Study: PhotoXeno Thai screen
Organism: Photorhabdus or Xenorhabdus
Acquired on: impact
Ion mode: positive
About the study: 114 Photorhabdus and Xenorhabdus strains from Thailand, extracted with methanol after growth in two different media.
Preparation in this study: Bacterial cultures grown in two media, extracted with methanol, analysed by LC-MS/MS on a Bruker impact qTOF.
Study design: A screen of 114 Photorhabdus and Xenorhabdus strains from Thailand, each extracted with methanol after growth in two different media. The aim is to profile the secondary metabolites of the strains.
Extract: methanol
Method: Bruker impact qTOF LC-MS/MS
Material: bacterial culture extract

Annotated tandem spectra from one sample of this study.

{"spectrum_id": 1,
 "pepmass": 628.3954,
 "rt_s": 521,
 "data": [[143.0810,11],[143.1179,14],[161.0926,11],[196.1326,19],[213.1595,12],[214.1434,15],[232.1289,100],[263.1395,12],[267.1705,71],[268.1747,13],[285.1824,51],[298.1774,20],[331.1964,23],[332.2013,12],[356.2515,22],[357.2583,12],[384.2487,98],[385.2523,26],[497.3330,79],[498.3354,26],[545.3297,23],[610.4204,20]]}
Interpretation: No annotation.

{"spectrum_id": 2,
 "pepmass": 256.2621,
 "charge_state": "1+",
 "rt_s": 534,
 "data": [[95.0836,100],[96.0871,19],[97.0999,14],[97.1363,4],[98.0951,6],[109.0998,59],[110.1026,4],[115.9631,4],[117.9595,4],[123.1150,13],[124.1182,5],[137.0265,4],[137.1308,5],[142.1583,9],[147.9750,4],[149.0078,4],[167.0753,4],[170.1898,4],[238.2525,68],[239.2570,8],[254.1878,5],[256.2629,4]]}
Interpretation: Ion formula probably C16H34NO+. This ion alone may not settle the call. Confidence 0.74.
Assigned peaks: m/z 95.0836 C7H11+; m/z 97.0999 C7H13+; m/z 98.0951 C6H12N+; m/z 109.0998 C8H13+; m/z 123.1150 C9H15+; m/z 137.1308 C10H17+; m/z 142.1583 C9H20N+; m/z 238.2525 C16H32N+ (H2O lost); m/z 256.2629 C16H34NO+ (precursor)

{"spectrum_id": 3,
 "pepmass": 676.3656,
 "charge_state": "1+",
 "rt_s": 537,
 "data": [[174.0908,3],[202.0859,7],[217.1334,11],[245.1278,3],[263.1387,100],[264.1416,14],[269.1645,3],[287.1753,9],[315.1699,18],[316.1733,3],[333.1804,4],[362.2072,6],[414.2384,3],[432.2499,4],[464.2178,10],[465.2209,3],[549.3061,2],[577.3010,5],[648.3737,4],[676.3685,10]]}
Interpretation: Ion C37H50N5O7+, likely [M+H]+ of C37H49N5O7; structure open. Class: Peptidomimetics. Confidence 0.99.
Assigned peaks: m/z 202.0859 C12H12NO2+; m/z 217.1334 C13H17N2O+; m/z 464.2178 C26H30N3O5+; m/z 577.3010 C32H41N4O6+ (C5H9NO lost); m/z 676.3685 C37H50N5O7+ (precursor)

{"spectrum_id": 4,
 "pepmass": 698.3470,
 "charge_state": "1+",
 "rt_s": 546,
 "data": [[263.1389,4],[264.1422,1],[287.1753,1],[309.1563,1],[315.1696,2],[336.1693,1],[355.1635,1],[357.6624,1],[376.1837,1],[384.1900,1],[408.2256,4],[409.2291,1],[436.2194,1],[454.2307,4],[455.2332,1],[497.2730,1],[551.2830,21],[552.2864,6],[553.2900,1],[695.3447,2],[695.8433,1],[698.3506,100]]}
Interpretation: Ion C37H49N5NaO7+, likely [M+Na]+ of C37H49N5O7; structure open. Class: Peptidomimetics. This ion alone may not settle the call. Confidence 0.93.

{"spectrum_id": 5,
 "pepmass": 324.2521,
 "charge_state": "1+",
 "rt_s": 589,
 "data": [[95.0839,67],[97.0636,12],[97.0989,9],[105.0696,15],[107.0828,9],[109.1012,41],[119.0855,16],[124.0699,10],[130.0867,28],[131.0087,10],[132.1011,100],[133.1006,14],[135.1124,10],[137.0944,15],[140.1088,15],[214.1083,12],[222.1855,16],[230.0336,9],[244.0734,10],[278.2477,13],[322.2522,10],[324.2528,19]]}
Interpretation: Composition C19H34NO3+; not identified further. Confidence 0.99.
Assigned peaks: m/z 95.0839 C7H11+; m/z 97.0636 C6H9O+; m/z 97.0989 C7H13+; m/z 105.0696 C8H9+; m/z 109.1012 C8H13+; m/z 119.0855 C9H11+; m/z 130.0867 C6H12NO2+; m/z 132.1011 C6H14NO2+; m/z 133.1006 C10H13+; m/z 137.0944 C9H13O+; m/z 222.1855 C14H24NO+; m/z 278.2477 C18H32NO+ (CH2O2 lost); m/z 324.2528 C19H34NO3+ (precursor)

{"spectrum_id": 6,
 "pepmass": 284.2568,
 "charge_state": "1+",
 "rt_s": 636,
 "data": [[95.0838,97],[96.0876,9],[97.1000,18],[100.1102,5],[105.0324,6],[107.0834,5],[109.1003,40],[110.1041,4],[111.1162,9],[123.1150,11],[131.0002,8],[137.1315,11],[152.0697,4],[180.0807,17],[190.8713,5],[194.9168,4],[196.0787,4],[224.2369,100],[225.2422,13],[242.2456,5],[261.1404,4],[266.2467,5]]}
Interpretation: Level 4: C17H33NO2 | [M+H]+.
Assigned peaks: m/z 95.0838 C7H11+; m/z 97.1000 C7H13+; m/z 100.1102 C6H14N+; m/z 107.0834 C8H11+; m/z 109.1003 C8H13+; m/z 111.1162 C8H15+; m/z 123.1150 C9H15+; m/z 137.1315 C10H17+; m/z 224.2369 C15H30N+ (C2H4O2 lost); m/z 242.2456 C15H32NO+ (C2H2O lost); m/z 266.2467 C17H32NO+ (H2O lost)

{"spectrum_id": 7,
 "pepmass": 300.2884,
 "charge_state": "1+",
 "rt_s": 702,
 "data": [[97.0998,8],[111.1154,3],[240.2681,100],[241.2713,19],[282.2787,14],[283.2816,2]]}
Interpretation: Ion C18H38NO2+, likely [M+H]+ of C18H37NO2; structure open. Confidence 0.98.
Structure candidates for C18H37NO2 [M+H]+, most likely first: N-[(2S,3R)-3-hydroxyhexadecan-2-yl]acetamide, CCCCCCCCCCCCCC(O)C(C)NC(C)=O 22%; N-(16-hydroxyhexadecyl)acetamide, CC(=O)NCCCCCCCCCCCCCCCCO 18%; N-(2-hydroxyhexadecan-6-yl)acetamide, CCCCCCCCCCC(CCCC(C)O)NC(C)=O 3%; something else 57%
Assigned peaks: m/z 97.0998 C7H13+; m/z 240.2681 C16H34N+ (C2H4O2 lost); m/z 282.2787 C18H36NO+ (H2O lost)

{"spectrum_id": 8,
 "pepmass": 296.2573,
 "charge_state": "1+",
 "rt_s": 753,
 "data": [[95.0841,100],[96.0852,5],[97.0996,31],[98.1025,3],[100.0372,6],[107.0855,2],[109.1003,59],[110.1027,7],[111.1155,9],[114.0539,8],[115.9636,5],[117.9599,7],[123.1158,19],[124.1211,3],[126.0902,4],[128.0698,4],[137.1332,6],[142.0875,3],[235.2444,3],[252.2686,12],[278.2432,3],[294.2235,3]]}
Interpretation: Composition C18H34NO2+; not identified further. Confidence 0.98.
Assigned peaks: m/z 95.0841 C7H11+; m/z 97.0996 C7H13+; m/z 100.0372 C4H6NO2+; m/z 109.1003 C8H13+; m/z 111.1155 C8H15+; m/z 114.0539 C5H8NO2+; m/z 123.1158 C9H15+; m/z 126.0902 C7H12NO+; m/z 137.1332 C10H17+; m/z 252.2686 C17H34N+ (CO2 lost)
